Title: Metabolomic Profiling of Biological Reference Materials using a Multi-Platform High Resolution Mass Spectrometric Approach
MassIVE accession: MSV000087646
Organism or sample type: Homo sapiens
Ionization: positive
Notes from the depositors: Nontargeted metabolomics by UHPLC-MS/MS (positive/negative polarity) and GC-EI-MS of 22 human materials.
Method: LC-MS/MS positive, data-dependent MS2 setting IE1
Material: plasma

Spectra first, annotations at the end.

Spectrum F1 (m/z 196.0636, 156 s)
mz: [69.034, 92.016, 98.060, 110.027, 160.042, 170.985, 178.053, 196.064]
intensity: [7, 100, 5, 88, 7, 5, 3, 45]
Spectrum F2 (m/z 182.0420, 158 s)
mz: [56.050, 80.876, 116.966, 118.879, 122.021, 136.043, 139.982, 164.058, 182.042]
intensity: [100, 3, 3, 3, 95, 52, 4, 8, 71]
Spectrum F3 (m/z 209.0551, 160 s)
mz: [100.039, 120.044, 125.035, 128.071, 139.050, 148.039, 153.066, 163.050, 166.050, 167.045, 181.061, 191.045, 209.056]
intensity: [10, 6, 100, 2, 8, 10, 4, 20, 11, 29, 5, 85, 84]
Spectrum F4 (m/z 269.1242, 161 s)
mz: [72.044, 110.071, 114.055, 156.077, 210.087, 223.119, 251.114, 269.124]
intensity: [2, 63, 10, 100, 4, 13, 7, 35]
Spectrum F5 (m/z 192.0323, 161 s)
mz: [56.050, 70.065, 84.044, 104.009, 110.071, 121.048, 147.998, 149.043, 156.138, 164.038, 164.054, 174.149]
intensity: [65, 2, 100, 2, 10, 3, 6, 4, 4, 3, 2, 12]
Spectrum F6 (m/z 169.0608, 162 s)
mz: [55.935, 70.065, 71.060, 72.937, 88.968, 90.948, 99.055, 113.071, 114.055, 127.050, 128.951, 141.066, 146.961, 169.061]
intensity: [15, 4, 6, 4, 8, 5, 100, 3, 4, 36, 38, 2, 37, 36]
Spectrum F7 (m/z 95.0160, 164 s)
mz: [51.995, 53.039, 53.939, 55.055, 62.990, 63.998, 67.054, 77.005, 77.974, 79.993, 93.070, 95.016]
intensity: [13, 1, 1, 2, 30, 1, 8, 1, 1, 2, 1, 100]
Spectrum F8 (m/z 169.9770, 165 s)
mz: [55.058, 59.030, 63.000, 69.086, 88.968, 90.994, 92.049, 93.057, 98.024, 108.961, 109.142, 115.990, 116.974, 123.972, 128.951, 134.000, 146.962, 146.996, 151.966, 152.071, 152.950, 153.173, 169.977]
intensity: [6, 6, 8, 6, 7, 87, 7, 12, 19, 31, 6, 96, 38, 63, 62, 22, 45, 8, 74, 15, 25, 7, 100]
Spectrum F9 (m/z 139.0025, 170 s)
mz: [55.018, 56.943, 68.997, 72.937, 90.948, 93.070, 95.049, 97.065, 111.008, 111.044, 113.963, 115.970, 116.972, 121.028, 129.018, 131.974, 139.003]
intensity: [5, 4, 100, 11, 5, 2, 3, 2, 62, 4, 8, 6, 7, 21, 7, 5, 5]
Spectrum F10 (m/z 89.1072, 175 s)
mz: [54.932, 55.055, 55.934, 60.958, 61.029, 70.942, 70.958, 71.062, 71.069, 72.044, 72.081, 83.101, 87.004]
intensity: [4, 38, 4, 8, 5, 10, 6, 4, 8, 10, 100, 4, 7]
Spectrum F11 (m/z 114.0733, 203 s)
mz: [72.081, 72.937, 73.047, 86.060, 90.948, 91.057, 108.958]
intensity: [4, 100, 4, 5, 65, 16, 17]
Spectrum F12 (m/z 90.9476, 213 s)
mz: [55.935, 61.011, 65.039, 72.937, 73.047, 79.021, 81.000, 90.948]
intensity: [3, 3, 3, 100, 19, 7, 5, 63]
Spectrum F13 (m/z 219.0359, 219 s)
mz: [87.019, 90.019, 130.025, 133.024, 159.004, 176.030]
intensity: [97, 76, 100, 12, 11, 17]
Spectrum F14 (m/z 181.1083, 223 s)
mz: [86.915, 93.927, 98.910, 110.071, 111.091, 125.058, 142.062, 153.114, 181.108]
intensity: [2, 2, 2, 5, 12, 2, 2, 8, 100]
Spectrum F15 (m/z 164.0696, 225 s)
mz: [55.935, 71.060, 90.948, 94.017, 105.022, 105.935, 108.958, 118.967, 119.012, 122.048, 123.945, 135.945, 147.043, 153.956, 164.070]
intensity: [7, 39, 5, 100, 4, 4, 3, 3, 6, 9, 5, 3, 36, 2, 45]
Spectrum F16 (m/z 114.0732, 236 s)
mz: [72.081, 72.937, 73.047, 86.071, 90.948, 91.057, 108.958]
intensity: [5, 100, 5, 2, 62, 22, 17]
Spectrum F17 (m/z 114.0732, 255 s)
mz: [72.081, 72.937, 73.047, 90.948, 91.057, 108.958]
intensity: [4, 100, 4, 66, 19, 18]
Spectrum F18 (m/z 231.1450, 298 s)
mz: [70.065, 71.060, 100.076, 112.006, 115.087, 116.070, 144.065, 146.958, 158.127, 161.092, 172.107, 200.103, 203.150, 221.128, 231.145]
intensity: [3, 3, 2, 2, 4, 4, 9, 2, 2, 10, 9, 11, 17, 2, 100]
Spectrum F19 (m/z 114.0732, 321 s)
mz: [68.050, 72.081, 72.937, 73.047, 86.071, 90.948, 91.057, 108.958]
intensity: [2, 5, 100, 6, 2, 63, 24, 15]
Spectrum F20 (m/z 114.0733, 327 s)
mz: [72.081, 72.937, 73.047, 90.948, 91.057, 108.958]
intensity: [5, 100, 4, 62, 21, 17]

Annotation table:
F1 (196.0636): C6H14NO4S+; most likely C6H13NO4S as [M+H]+. No structure assigned.
Possible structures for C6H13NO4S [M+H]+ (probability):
- CC(CC(=O)O)S(=O)(=O)CCN (in silico) 14%
- something else 86%
Peak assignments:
- 69.034 = C4H5O+ (loss of C2H9NO3S)
- 92.016 = C2H6NOS+ (loss of C4H8O3)
- 98.060 = C5H8NO+ (loss of CH6O3S)
- 110.027 = C2H8NO2S+ (loss of C4H6O2)
- 160.042 = C6H10NO2S+ (loss of 2 H2O)
- 196.064 = C6H14NO4S+ precursor
F2 (182.0420): The ion is C6H9NNaO4+. Another ion of the same compound would help confirm this.
Peak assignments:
- 56.050 = C3H6N+ (loss of C3H3NaO4)
- 122.021 = C4H5NNaO2+ (loss of C2H4O2)
- 182.042 = C6H9NNaO4+ precursor
F3 (209.0551): The ion is C9H9N2O4+.
Peak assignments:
- 100.039 = C4H6NO2+ (loss of C5H3NO2)
- 120.044 = C7H6NO+ (loss of C2H3NO3)
- 125.035 = C5H5N2O2+ (loss of C4H4O2)
- 139.050 = C6H7N2O2+ (loss of C3H2O2)
- 148.039 = C8H6NO2+ (loss of CH3NO2)
- 163.050 = C8H7N2O2+ (loss of CH2O2)
- 166.050 = C8H8NO3+ (loss of HNCO)
- 167.045 = C7H7N2O3+ (loss of C2H2O)
- 181.061 = C8H9N2O3+ (loss of CO)
- 191.045 = C9H7N2O3+ (loss of H2O)
- 209.056 = C9H9N2O4+ precursor
F4 (269.1242): [M+H]+, C11H16N4O4, CC(=O)NCCC(=O)NC(Cc1cnc[nH]1)C(=O)O, N-Acetyl-L-carnosine [level 2]. Belongs to Organic acids and derivatives > Peptidomimetics.
Peak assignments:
- 72.044 = C3H6NO+ (loss of C8H11N3O3)
- 110.071 = C5H8N3+ histidine immonium
- 114.055 = C5H8NO2+ from *C(=O)CCNC(C)=O
- 156.077 = C6H10N3O2+ from *NC(Cc1cnc[nH]1)C(=O)O
- 210.087 = C9H12N3O3+ from *CCC(=O)NC(Cc1cnc[nH]1)C(=O)O
- 223.119 = C10H15N4O2+ (loss of CH2O2)
- 251.114 = C11H15N4O3+ (loss of H2O)
- 269.124 = C11H17N4O4+ precursor
F5 (192.0323): The ion is C6H10NO4S+.
Peak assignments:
- 56.050 = C3H6N+ (loss of C3H4O4S)
- 84.044 = C4H6NO+ (loss of C2H4O3S)
F6 (169.0608): The ion is C7H9N2O3+.
Possible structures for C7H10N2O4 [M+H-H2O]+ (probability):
- aspartyl-alanyl-diketopiperazine, CC1NC(=O)C(CC(=O)O)NC1=O 49%
- 2-(1-formyl-3-oxopiperazin-2-yl)acetic acid, O=CN1CCNC(=O)C1CC(=O)O 4%
- something else 47%
Peak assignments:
- 70.065 = C4H8N+ (loss of C3HNO3)
- 71.060 = C3H7N2+ (loss of C4H2O3)
- 99.055 = C4H7N2O+ (loss of C3H2O2)
- 127.050 = C5H7N2O2+ (loss of C2H2O)
- 169.061 = C7H9N2O3+ precursor
F7 (95.0160): The ion is C2H7O2S+. Class: Sulfonyls.
Peak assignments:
- 62.990 = CH3OS+ (loss of CH4O)
- 95.016 = C2H7O2S+ precursor
F8 (169.9770): The ion is C4H6Cl2NO2+.
Peak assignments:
- 63.000 = C2H4Cl+ (loss of C2H2ClNO2)
- 90.994 = C3H4ClO+ (loss of CH2ClNO)
- 108.961 = C3H3Cl2+ (loss of CH3NO2)
- 115.990 = C4H3ClNO+ (loss of H3ClO)
- 123.972 = C3H4Cl2N+ (loss of CH2O2)
- 128.951 = C2H3Cl2O2+ (loss of C2H3N)
- 134.000 = C4H5ClNO2+ (loss of HCl)
- 151.966 = C4H4Cl2NO+ (loss of H2O)
- 152.950 = C4H3Cl2O2+ (loss of NH3)
- 169.977 = C4H6Cl2NO2+ precursor
F9 (139.0025): The ion is C6H3O4+. Another ion of the same compound would help confirm this.
Peak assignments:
- 55.018 = C3H3O+ (loss of C3O3)
- 68.997 = C3HO2+ (loss of C3H2O2)
- 111.008 = C5H3O3+ (loss of CO)
- 139.003 = C6H3O4+ precursor
F10 (89.1072): The ion is C4H13N2+. Another ion of the same compound would help confirm this.
Peak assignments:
- 72.081 = C4H10N+ (loss of NH3)
F11 (114.0733): Unassigned.
F12 (90.9476): No annotation.
F13 (219.0359): C5H7N4O6+; most likely C5H6N4O6 as [M+H]+. No structure assigned.
Possible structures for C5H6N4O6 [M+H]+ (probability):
- NC(=O)NC(=O)NC(=O)NC(=O)C(=O)O (in silico) 14%
- something else 86%
Peak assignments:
- 87.019 = C2H3N2O2+ (loss of C3H4N2O4)
- 90.019 = C2H4NO3+ (loss of C3H3N3O3)
- 130.025 = C3H4N3O3+ (loss of C2H3NO3)
- 133.024 = C3H5N2O4+ (loss of C2H2N2O2)
- 159.004 = C4H3N2O5+ (loss of CH4N2O)
- 176.030 = C4H6N3O5+ (loss of HNCO)
F14 (181.1083): The ion is C8H13N4O+.
Peak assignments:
- 110.071 = C5H8N3+ (loss of C3H5NO)
- 111.091 = C6H11N2+ (loss of C2H2N2O)
- 125.058 = C5H7N3O+•
- 153.114 = C7H13N4+ (loss of CO)
- 181.108 = C8H13N4O+ precursor
F15 (164.0696): C4H11ClN5+; most likely C4H10ClN5 as [M+H]+. No structure assigned. Class: Organonitrogen compounds.
Peak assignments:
- 71.060 = C3H7N2+ (loss of CH4ClN3)
- 122.048 = C3H9ClN3+ (loss of CH2N2)
- 147.043 = C4H8ClN4+ (loss of NH3)
- 164.070 = C4H11ClN5+ precursor
F16 (114.0732): Unassigned.
F17 (114.0732): Unassigned.
F18 (231.1450): C9H19N4O3+; most likely C9H18N4O3 as [M+H]+. No structure assigned.
Possible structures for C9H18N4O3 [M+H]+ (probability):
- CN=C(NC)NCCCC(NC=O)C(=O)O (in silico) 16%
- something else 84%
Peak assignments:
- 70.065 = C4H8N+ (loss of C5H11N3O3)
- 71.060 = C3H7N2+ (loss of C6H12N2O3)
- 100.076 = C5H10NO+ (loss of C4H9N3O2)
- 115.087 = C5H11N2O+ (loss of C4H8N2O2)
- 116.070 = C5H10NO2+ (loss of C4H9N3O)
- 144.065 = C6H10NO3+ (loss of C3H9N3)
- 161.092 = C6H13N2O3+ (loss of C3H6N2)
- 172.107 = C7H14N3O2+ (loss of C2H5NO)
- 200.103 = C8H14N3O3+ (loss of CH5N)
- 203.150 = C8H19N4O2+ (loss of CO)
- 231.145 = C9H19N4O3+ precursor
F19 (114.0732): Not annotated.
F20 (114.0733): Not annotated.
